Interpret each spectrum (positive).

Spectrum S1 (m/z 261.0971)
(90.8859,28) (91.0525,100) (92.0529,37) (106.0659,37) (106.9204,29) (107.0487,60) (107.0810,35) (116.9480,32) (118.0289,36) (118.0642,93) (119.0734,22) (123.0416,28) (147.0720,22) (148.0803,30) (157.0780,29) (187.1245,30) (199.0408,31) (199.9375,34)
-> Benznidazole, O=C(Cn1ccnc1[N+](=O)[O-])NCc1ccccc1; C12H12N4O3, [M+H]+. No standard was run. Estimated probability 1.00. RT 214 s.
Assigned peaks: 91.0525 = C7H7+ benzyl/tropylium; 106.0659 = C7H8N+ (piece *NCc1ccccc1); 107.0487 = C7H7O+; 118.0289 = C7H4NO+; 118.0642 = C8H8N+
Ranked candidates for C12H12N4O3 [M+H]+: Benznidazole, O=C(Cn1ccnc1[N+](=O)[O-])NCc1ccccc1 (100%); none of these (0%)

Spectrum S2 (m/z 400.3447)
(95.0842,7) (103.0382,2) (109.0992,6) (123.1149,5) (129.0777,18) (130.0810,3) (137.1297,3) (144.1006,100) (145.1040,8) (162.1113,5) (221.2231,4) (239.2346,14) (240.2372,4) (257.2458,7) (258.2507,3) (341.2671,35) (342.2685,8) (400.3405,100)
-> Composition C23H46NO4+; not identified further. Estimated probability 1.00. RT 345 s.
Assigned peaks: 95.0842 = C7H11+; 109.0992 = C8H13+; 123.1149 = C9H15+; 144.1006 = C7H14NO2+; 162.1113 = C7H16NO3+; 239.2346 = C16H31O+; 257.2458 = C16H33O2+; 341.2671 = C20H37O4+; 400.3405 = C23H46NO4+ precursor

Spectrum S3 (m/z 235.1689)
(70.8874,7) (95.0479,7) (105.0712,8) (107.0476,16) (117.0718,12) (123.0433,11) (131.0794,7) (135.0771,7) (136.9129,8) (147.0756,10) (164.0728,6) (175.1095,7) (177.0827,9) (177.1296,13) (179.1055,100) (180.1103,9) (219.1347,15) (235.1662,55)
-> Composition C15H23O2+; not identified further. Estimated probability 0.96. RT 352 s.
Assigned peaks: 95.0479 = C6H7O+; 105.0712 = C8H9+; 107.0476 = C7H7O+; 123.0433 = C7H7O2+; 175.1095 = C12H15O+; 179.1055 = C11H15O2+; 219.1347 = C14H19O2+; 235.1662 = C15H23O2+ precursor

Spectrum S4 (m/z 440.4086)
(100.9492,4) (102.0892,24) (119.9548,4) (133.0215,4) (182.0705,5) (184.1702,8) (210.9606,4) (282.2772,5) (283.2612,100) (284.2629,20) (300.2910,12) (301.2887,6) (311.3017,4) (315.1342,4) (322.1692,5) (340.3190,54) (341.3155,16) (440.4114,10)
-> Ion C27H54NO3+, likely [M+H]+ of C27H53NO3; structure open. Estimated probability 0.90. RT 361 s.
Assigned peaks: 102.0892 = C5H12NO+; 184.1702 = C11H22NO+; 282.2772 = C18H36NO+; 283.2612 = C18H35O2+; 300.2910 = C18H38NO2+; 340.3190 = C21H42NO2+; 341.3155 = C25H41+; 440.4114 = C27H54NO3+ precursor
Ranked candidates for C27H53NO3 [M+H]+: CCCCCCCCCCCCCCCC(=O)OCCN1C(C)(C)CC(O)CC1(C)C (in silico) (21%); none of these (79%)

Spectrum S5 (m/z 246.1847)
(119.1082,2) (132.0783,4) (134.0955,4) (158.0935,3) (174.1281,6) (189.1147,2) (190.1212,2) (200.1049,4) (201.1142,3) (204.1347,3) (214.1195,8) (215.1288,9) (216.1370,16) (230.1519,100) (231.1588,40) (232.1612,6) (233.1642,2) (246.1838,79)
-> Ion C16H24NO+, likely [M+H]+ of C16H23NO; structure open. Estimated probability 0.92. RT 389 s.
Assigned peaks: 174.1281 = C12H16N+; 216.1370 = C14H18NO+; 230.1519 = C15H20NO+; 246.1838 = C16H24NO+ precursor
Ranked candidates for C16H23NO [M+H]+: 5,7-ditert-butyl-2-methyl-1,3-benzoxazole, Cc1nc2cc(C(C)(C)C)cc(C(C)(C)C)c2o1 (33%); 6,8-ditert-butyl-2H-pyrano[2,3-c]pyridine, CC(C)(C)c1cc2c(c(C(C)(C)C)n1)OCC=C2 (4%); none of these (63%)

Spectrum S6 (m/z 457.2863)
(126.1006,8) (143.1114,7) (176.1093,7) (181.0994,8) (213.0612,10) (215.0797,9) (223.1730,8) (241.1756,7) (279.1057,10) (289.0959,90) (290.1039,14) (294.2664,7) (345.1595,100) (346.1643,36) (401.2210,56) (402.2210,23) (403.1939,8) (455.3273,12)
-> Composition C28H42O3P+; not identified further. This ion alone may not settle the call. Estimated probability 0.93. RT 456 s.
Assigned peaks: 289.0959 = C16H18O3P+; 345.1595 = C20H26O3P+; 401.2210 = C24H34O3P+

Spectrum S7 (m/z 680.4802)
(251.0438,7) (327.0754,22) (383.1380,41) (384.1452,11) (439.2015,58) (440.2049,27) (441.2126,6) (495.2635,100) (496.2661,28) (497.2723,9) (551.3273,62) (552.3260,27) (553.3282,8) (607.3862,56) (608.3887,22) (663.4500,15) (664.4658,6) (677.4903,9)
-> Composition C42H67NO4P+; not identified further. Estimated probability 0.94. RT 522 s.
Assigned peaks: 251.0438 = C12H12O4P+; 327.0754 = C18H16O4P+; 383.1380 = C22H24O4P+; 439.2015 = C26H32O4P+; 441.2126 = C26H34O4P+; 495.2635 = C30H40O4P+; 551.3273 = C34H48O4P+; 552.3260 = C33H47NO4P+; 607.3862 = C38H56O4P+; 663.4500 = C42H64O4P+

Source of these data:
Instrument: maXis
Preparation in this study: Stock compounds (10 mM DMSO) pooled per row into methanol, diluted to 10 µM; Kinetex C18 column, 7 min water-acetonitrile gradient with 0.1% formic acid; Bruker maXis qTOF, positive ESI, data-dependent MS/MS.
Dose: 10 µM
Extract: methanol
Run type: standard
Data set: NIH Pharmacologically Active Library
Accession: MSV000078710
